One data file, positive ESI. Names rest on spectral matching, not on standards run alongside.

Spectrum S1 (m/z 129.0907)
55.0549 / 656 C4H7+ loss of C3H6O2; 59.0497 / 169 C3H7O+ loss of C4H6O; 69.0704 / 999 C5H9+ loss of C2H4O2; 71.0496 / 550 C4H7O+ loss of C3H6O; 73.0653 / 202 C4H9O+ loss of C3H4O; 83.0859 / 760 C6H11+ loss of CH2O2; 88.0760 / 368; 111.0804 / 394 C7H11O+ loss of H2O; 111.1170 / 180; 129.0909 / 179 C7H13O2+ (precursor)
Assignment: C7H13O2+; most likely C7H12O2 as [M+H]+. No structure assigned. tR 0.1 min.

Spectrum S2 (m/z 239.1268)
59.0498 / 480 C3H7O+ loss of C10H12O3; 84.9599 / 53; 89.0599 / 65 C4H9O2+ loss of C9H10O2; 91.0548 / 70 C7H7+ loss of C6H12O4; 95.0857 / 45 C7H11+ loss of C6H8O4; 103.0756 / 151 C5H11O2+ loss of C8H8O2; 105.0336 / 999 C7H5O+ loss of C6H14O3; 137.9637 / 43; 163.0748 / 849 C10H11O2+ loss of C3H8O2; 198.0212 / 47
Assignment: C13H19O4+; most likely C13H18O4 as [M+H]+. No structure assigned. tR 1.0 min.
Candidates for C13H18O4 [M+H]+, with the chance of each: 0.14 2-[2-(2-methoxyethoxy)ethoxy]-1-phenylethanone, COCCOCCOCC(=O)c1ccccc1 | 0.09 1-(2-hydroxypropoxy)propan-2-yl benzoate, CC(O)COCC(C)OC(=O)c1ccccc1 | 0.77 not listed

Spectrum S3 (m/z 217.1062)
69.0704 / 999 C5H9+ loss of C5H8O5; 83.0495 / 111 C5H7O+ loss of C5H10O4; 89.0600 / 158 C4H9O2+ loss of C6H8O3; 101.0600 / 131 C5H9O2+ loss of C5H8O3; 111.0440 / 433 C6H7O2+ loss of C4H10O3; 111.1168 / 549 C8H15+ loss of C2H2O5; 155.0698 / 720 C8H11O3+ loss of C2H6O2; 173.0804 / 697 C8H13O4+ loss of C2H4O; 183.1011 / 113; 217.1053 / 621 C10H17O5+ (precursor)
Assignment: C10H17O5+; most likely C10H16O5 as [M+H]+. No structure assigned. tR 3.9 min.
Candidates, with the chance of each: 0.30 Lactone G (AA-DEG), O=C1CCCCC(=O)OCCOCCO1 as [M+H]+ | 0.10 bis(2-hydroxyethyl) hexanedioate, O=C(CCCCC(=O)OCCO)OCCO as [M+H-H2O]+ | 0.03 6-[2-(2-hydroxyethoxy)ethoxy]-6-oxohexanoic acid, O=C(O)CCCCC(=O)OCCOCCO as [M+H-H2O]+ | 0.57 not listed

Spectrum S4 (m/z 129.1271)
55.0549 / 734 C4H7+ loss of C4H10O; 57.0703 / 154 C4H9+ loss of C4H8O; 59.0495 / 164 C3H7O+ loss of C5H10; 69.0704 / 999 C5H9+ loss of C3H8O; 71.0496 / 512 C4H7O+ loss of C4H10; 73.0653 / 227 C4H9O+ loss of C4H8; 83.0494 / 140; 83.0858 / 714 C6H11+ loss of C2H6O; 88.0760 / 399; 111.0805 / 382
Assignment: C8H17O+; most likely C8H16O as [M+H]+. No structure assigned. tR 3.3 min.
Candidates for C8H16O [M+H]+, with the chance of each: 0.10 1-Octen-3-ol, C=CC(O)CCCCC | 0.03 3,4-dimethylhexanal, CCC(C)C(C)CC=O | 0.87 not listed

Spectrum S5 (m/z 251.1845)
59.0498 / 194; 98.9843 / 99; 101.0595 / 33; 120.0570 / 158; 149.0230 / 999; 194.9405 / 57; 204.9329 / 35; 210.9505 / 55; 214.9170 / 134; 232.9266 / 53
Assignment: Unassigned. tR 0.4 min.

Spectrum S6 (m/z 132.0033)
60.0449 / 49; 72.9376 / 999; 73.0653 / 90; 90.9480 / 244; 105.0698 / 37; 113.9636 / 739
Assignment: Unknown. tR 0.7 min.

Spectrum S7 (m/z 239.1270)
59.0498 / 381 C3H7O+ loss of C10H12O3; 89.0600 / 194 C4H9O2+ loss of C9H10O2; 91.0543 / 86 C7H7+ loss of C6H12O4; 103.0755 / 145 C5H11O2+ loss of C8H8O2; 105.0336 / 999 C7H5O+ loss of C6H14O3; 118.9422 / 83; 146.9736 / 114; 149.0231 / 108; 163.0748 / 706 C10H11O2+ loss of C3H8O2; 193.9306 / 97
Assignment: C13H19O4+; most likely C13H18O4 as [M+H]+. No structure assigned. tR 2.0 min.
Candidates for C13H18O4 [M+H]+, with the chance of each: 0.14 2-[2-(2-methoxyethoxy)ethoxy]-1-phenylethanone, COCCOCCOCC(=O)c1ccccc1 | 0.09 1-(2-hydroxypropoxy)propan-2-yl benzoate, CC(O)COCC(C)OC(=O)c1ccccc1 | 0.77 not listed

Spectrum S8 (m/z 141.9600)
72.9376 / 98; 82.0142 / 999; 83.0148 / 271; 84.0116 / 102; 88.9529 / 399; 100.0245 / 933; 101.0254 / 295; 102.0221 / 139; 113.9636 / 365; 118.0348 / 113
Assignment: No confident match or formula. tR 1.2 min.

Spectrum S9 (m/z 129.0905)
55.0549 / 665 C4H7+ loss of C3H6O2; 59.0497 / 174 C3H7O+ loss of C4H6O; 69.0704 / 999 C5H9+ loss of C2H4O2; 70.9422 / 187; 71.0496 / 548 C4H7O+ loss of C3H6O; 73.0653 / 232 C4H9O+ loss of C3H4O; 83.0859 / 766 C6H11+ loss of CH2O2; 88.0759 / 385; 111.0803 / 428 C7H11O+ loss of H2O; 129.0907 / 225 C7H13O2+ (precursor)
Assignment: C7H13O2+; most likely C7H12O2 as [M+H]+. No structure assigned. tR 0.5 min.

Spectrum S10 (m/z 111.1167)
55.0550 / 235 C4H7+ loss of C4H8; 56.9653 / 228; 67.0548 / 116 C5H7+ loss of C3H8; 69.0703 / 999 C5H9+ loss of C3H6; 83.0492 / 98; 83.0859 / 68 C6H11+ loss of C2H4; 89.0599 / 59; 91.0545 / 122; 93.0700 / 176; 95.0492 / 68
Assignment: Ion formula C8H15+; adduct and structure open. tR 1.9 min.

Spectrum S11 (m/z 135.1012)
59.0497 / 52 C3H7O+ loss of C3H8O2; 73.0653 / 999 C4H9O+ loss of C2H6O2; 74.0687 / 33; 89.0601 / 214 C4H9O2+ loss of C2H6O; 95.0493 / 67; 107.0492 / 87; 107.0855 / 41
Assignment: Ion formula C6H15O3+; adduct and structure open. Class: Organooxygen compounds. tR 3.1 min.

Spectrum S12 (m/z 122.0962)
67.0547 / 63 C5H7+ loss of C3H5N; 79.0181 / 72; 79.0547 / 199 C6H7+ loss of C2H5N; 81.0702 / 123 C6H9+ loss of C2H3N; 86.9929 / 74; 95.0494 / 31; 95.0855 / 31 C7H11+ loss of HCN; 104.0087 / 71; 105.0334 / 68; 122.0962 / 999 C8H12N+ (precursor)
Assignment: Ion formula C8H12N+; adduct and structure open. tR 3.6 min.

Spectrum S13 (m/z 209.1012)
69.0338 / 109 C4H5O+ loss of C4H12O5; 73.0286 / 214 C3H5O2+ loss of C5H12O4; 81.0338 / 999 C5H5O+ loss of C3H12O5; 85.0286 / 328 C4H5O2+ loss of C4H12O4; 109.0285 / 318 C6H5O2+ loss of C2H12O4; 155.0275 / 211; 158.9958 / 194; 161.0278 / 185; 170.9960 / 229; 191.0386 / 119
Assignment: C8H17O6+; most likely C8H16O6 as [M+H]+. No structure assigned. Class: Organooxygen compounds. tR 1.5 min.

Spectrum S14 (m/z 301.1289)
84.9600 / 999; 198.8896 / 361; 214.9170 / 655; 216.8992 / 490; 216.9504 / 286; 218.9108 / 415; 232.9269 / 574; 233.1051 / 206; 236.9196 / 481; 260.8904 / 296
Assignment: No confident match or formula. tR 1.1 min.

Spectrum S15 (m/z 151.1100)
59.0498 / 229 C3H7O+ loss of C7H8; 73.0653 / 999 C4H9O+ loss of C6H6; 89.0599 / 775; 93.0702 / 159 C7H9+ loss of C3H6O; 107.0855 / 363 C8H11+ loss of C2H4O; 109.0647 / 399 C7H9O+ loss of C3H6; 109.1014 / 125 C8H13+ loss of C2H2O; 117.0909 / 141; 135.1010 / 386; 151.1112 / 278 C10H15O+ (precursor)
Assignment: Ion formula C10H15O+; adduct and structure open. tR 0.3 min.

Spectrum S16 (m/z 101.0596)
55.0549 / 982 C4H7+ loss of CH2O2; 56.9654 / 607; 57.0705 / 73 C4H9+ loss of CO2; 59.0498 / 551 C3H7O+ loss of C2H2O; 60.0450 / 82; 74.0605 / 218; 74.0969 / 206; 79.0183 / 221; 83.0495 / 707 C5H7O+ loss of H2O; 101.0599 / 999 C5H9O2+ (precursor)
Assignment: Ion formula C5H9O2+; adduct and structure open. May be an in-source fragment. tR 0.8 min.

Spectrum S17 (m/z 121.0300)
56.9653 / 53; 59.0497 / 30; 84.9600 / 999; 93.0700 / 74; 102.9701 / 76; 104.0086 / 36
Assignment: No confident match or formula. tR 3.3 min.

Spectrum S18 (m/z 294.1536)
105.0186 / 47 C3H5O4+ loss of C9H19NO3; 115.0390 / 161 C5H7O3+ loss of C7H17NO4; 129.0181 / 125 C5H5O4+ loss of C7H19NO3; 133.0495 / 61 C5H9O4+ loss of C7H15NO3; 157.0491 / 999 C7H9O4+ loss of C5H15NO3; 158.0528 / 41
Assignment: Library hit: Triethyl citrate; C12H20O7; [M+NH4]+; CCOC(=O)CC(O)(CC(=O)OCC)C(=O)OCC. Class: Carboxylic acids and derivatives. tR 4.6 min.

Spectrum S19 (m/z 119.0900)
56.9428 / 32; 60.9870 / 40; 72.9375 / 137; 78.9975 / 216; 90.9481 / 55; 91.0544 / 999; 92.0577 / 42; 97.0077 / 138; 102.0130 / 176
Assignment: Not annotated. tR 3.7 min.

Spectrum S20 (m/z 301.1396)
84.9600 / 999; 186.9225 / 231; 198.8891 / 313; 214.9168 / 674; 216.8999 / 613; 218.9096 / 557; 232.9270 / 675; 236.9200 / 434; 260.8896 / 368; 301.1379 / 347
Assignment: Unassigned. tR 1.2 min.

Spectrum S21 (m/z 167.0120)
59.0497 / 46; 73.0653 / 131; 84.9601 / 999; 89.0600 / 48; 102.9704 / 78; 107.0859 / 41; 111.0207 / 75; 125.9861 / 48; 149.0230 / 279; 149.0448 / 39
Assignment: Not annotated. tR 0.5 min.

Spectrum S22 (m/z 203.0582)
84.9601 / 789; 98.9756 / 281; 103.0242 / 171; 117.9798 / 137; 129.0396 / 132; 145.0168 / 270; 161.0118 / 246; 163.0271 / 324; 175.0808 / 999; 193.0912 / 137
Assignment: No confident match or formula. tR 1.1 min.

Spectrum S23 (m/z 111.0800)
55.0549 / 252 C4H7+ loss of C3H4O; 56.9654 / 371; 67.0547 / 126 C5H7+ loss of C2H4O; 69.0704 / 999 C5H9+ loss of C2H2O; 79.0180 / 315; 88.0047 / 122; 88.0234 / 146; 91.0544 / 120; 93.0701 / 250 C7H9+ loss of H2O; 111.0804 / 843 C7H11O+ (precursor)
Assignment: Ion formula C7H11O+; adduct and structure open. tR 4.0 min.

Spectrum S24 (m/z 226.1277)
81.0339 / 999 C5H5O+ loss of C3H15NO5; 85.0286 / 172 C4H5O2+ loss of C4H15NO4; 109.0283 / 398 C6H5O2+ loss of C2H15NO4; 114.0913 / 72; 127.0386 / 129 C6H7O3+ loss of C2H13NO3; 141.0543 / 132 C7H9O3+ loss of CH11NO3; 145.0487 / 49 C6H9O4+ loss of C2H11NO2; 167.0538 / 212 C5H11O6+ loss of C3H9N; 167.0700 / 165; 177.0545 / 69
Assignment: C8H20NO6+; most likely C8H16O6 as [M+NH4]+. No structure assigned. Class: Organooxygen compounds. tR 1.6 min.

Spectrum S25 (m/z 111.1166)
55.0550 / 249 C4H7+ loss of C4H8; 56.9655 / 360; 67.0547 / 86 C5H7+ loss of C3H8; 69.0704 / 999 C5H9+ loss of C3H6; 83.0495 / 81; 83.0858 / 75 C6H11+ loss of C2H4; 88.0044 / 85; 91.0546 / 80; 93.0702 / 233; 97.0097 / 76
Assignment: Ion formula C8H15+; adduct and structure open. tR 4.4 min.

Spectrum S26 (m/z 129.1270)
55.0549 / 680 C4H7+ loss of C4H10O; 59.0497 / 148 C3H7O+ loss of C5H10; 69.0703 / 999 C5H9+ loss of C3H8O; 71.0496 / 673 C4H7O+ loss of C4H10; 73.0653 / 258 C4H9O+ loss of C4H8; 83.0495 / 199; 83.0858 / 692 C6H11+ loss of C2H6O; 84.0447 / 397; 88.0758 / 467; 111.0802 / 445
Assignment: C8H17O+; most likely C8H16O as [M+H]+. No structure assigned. tR 2.3 min.
Candidates for C8H16O [M+H]+, with the chance of each: 0.10 1-Octen-3-ol, C=CC(O)CCCCC | 0.03 3,4-dimethylhexanal, CCC(C)C(C)CC=O | 0.87 not listed

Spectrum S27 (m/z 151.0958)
59.0497 / 189 C3H7O+ loss of C3H8O3; 73.0652 / 999 C4H9O+ loss of C2H6O3; 89.0600 / 786 C4H9O2+ loss of C2H6O2; 93.0702 / 151; 107.0855 / 269; 109.0648 / 376; 109.1012 / 109; 117.0911 / 172; 133.0073 / 113; 135.1012 / 366
Assignment: C6H15O4+; most likely C6H14O4 as [M+H]+. No structure assigned. tR 0.1 min.
Candidates for C6H14O4 [M+H]+, with the chance of each: 0.21 Triethylene glycol, OCCOCCOCCO | 0.13 1-ethoxy-2-(2-hydroperoxyethoxy)ethane, CCOCCOCCOO | 0.66 not listed

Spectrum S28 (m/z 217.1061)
55.0549 / 78 C4H7+ loss of C6H10O5; 69.0704 / 999 C5H9+ loss of C5H8O5; 83.0494 / 125 C5H7O+ loss of C5H10O4; 89.0599 / 175 C4H9O2+ loss of C6H8O3; 111.0441 / 271 C6H7O2+ loss of C4H10O3; 111.1169 / 624 C8H15+ loss of C2H2O5; 155.0697 / 587 C8H11O3+ loss of C2H6O2; 173.0804 / 455 C8H13O4+ loss of C2H4O; 176.9847 / 86; 217.1054 / 447 C10H17O5+ (precursor)
Assignment: C10H17O5+; most likely C10H16O5 as [M+H]+. No structure assigned. tR 3.1 min.
Candidates, with the chance of each: 0.30 Lactone G (AA-DEG), O=C1CCCCC(=O)OCCOCCO1 as [M+H]+ | 0.10 bis(2-hydroxyethyl) hexanedioate, O=C(CCCCC(=O)OCCO)OCCO as [M+H-H2O]+ | 0.03 6-[2-(2-hydroxyethoxy)ethoxy]-6-oxohexanoic acid, O=C(O)CCCCC(=O)OCCOCCO as [M+H-H2O]+ | 0.57 not listed

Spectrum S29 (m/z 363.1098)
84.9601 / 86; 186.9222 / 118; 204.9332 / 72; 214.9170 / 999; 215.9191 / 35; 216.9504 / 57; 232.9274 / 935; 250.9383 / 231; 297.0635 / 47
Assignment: No annotation. tR 1.2 min.

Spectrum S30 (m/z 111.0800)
55.0549 / 242 C4H7+ loss of C3H4O; 56.9654 / 414; 69.0703 / 999 C5H9+ loss of C2H2O; 70.0131 / 135; 74.9313 / 120; 79.0181 / 285; 83.0496 / 116 C5H7O+ loss of C2H4; 91.0545 / 129; 93.0701 / 237 C7H9+ loss of H2O; 111.0804 / 730 C7H11O+ (precursor)
Assignment: Ion formula C7H11O+; adduct and structure open. tR 2.5 min.

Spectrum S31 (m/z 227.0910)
69.0340 / 268 C4H5O+ loss of C7H10O4; 81.0338 / 357 C5H5O+ loss of C6H10O4; 85.0287 / 628 C4H5O2+ loss of C7H10O3; 109.0284 / 257 C6H5O2+ loss of C5H10O3; 114.0912 / 205; 127.0384 / 337 C6H7O3+ loss of C5H8O2; 149.0595 / 227 C9H9O2+ loss of C2H6O3; 167.0540 / 226; 167.0699 / 999 C9H11O3+ loss of C2H4O2; 177.0535 / 273 C10H9O3+ loss of CH6O2
Assignment: C11H15O5+; most likely C11H14O5 as [M+H]+. No structure assigned. tR 1.7 min.

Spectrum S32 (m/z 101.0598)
55.0549 / 999 C4H7+ loss of CH2O2; 56.9655 / 434; 57.0706 / 71 C4H9+ loss of CO2; 59.0499 / 517 C3H7O+ loss of C2H2O; 74.0605 / 207; 74.0968 / 165; 79.0182 / 194; 83.0495 / 748 C5H7O+ loss of H2O; 88.0234 / 140; 101.0598 / 830 C5H9O2+ (precursor)
Assignment: C5H9O2+; most likely C5H8O2 as [M+H]+. No structure assigned. tR 0.4 min.
Candidates for C5H8O2 [M+H]+, with the chance of each: 0.35 Acetylacetone, CC(=O)CC(C)=O | 0.10 4-Oxopentanal, CC(=O)CCC=O | 0.09 Glutaraldehyde, O=CCCCC=O | 0.46 not listed

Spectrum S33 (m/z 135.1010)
59.0498 / 47 C3H7O+ loss of C3H8O2; 73.0653 / 999 C4H9O+ loss of C2H6O2; 89.0601 / 199 C4H9O2+ loss of C2H6O; 95.0494 / 73; 107.0492 / 85
Assignment: Ion formula C6H15O3+; adduct and structure open. Class: Organooxygen compounds. tR 1.6 min.

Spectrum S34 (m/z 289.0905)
85.0286 / 220 C4H5O2+; 95.0495 / 195 C6H7O+ loss of C6H10O7; 97.0287 / 139 C5H5O2+ loss of C7H12O6; 107.0488 / 254 C7H7O+ loss of C5H10O7; 109.0283 / 106 C6H5O2+ loss of C6H12O6; 119.0853 / 999 C9H11+ loss of C3H6O8; 127.0387 / 498 C6H7O3+ loss of C6H10O5; 135.0801 / 272 C9H11O+ loss of C3H6O7; 191.0380 / 148; 200.0434 / 187
Assignment: Ion formula C12H17O8+; adduct and structure open. tR 1.6 min.

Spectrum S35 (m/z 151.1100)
59.0497 / 211 C3H7O+ loss of C7H8; 73.0652 / 999 C4H9O+ loss of C6H6; 89.0599 / 805; 93.0700 / 170 C7H9+ loss of C3H6O; 107.0855 / 335 C8H11+ loss of C2H4O; 109.0648 / 390 C7H9O+ loss of C3H6; 117.0907 / 160; 123.0804 / 109 C8H11O+ loss of C2H4; 135.1012 / 356; 151.1113 / 279 C10H15O+ (precursor)
Assignment: Ion formula C10H15O+; adduct and structure open. tR 0.9 min.

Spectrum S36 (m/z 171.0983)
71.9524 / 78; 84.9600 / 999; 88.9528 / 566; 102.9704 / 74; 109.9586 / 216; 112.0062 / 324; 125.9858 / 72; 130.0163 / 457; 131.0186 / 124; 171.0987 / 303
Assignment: No confident match or formula. tR 1.2 min.

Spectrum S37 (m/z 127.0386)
69.0340 / 999 C4H5O+ loss of C2H2O2; 81.0339 / 349 C5H5O+ loss of CH2O2; 81.0702 / 256; 97.0287 / 119 C5H5O2+ loss of CH2O; 99.0034 / 166; 99.0442 / 96 C5H7O2+ loss of CO; 109.0284 / 316 C6H5O2+ loss of H2O; 109.0647 / 101; 109.1011 / 146; 127.0387 / 198 C6H7O3+ (precursor)
Assignment: Ion formula C6H7O3+; adduct and structure open. May be an in-source fragment. tR 1.5 min.

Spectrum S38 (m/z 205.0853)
57.0705 / 113 C4H9+ loss of C8H4O3; 87.0443 / 127 C4H7O2+ loss of C8H6O; 113.9636 / 39; 114.0915 / 67; 141.9583 / 39; 149.0230 / 999 C8H5O3+ loss of C4H8; 150.0260 / 31; 163.9397 / 166; 205.0863 / 79 C12H13O3+ (precursor)
Assignment: Ion formula C12H13O3+; adduct and structure open. tR 4.8 min.

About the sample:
Organisms in the study include: Bacteria, Fungi
Mass spectrometer: Q Exactive Plus
Setting: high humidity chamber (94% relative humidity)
Material: building material coupon swab
Study: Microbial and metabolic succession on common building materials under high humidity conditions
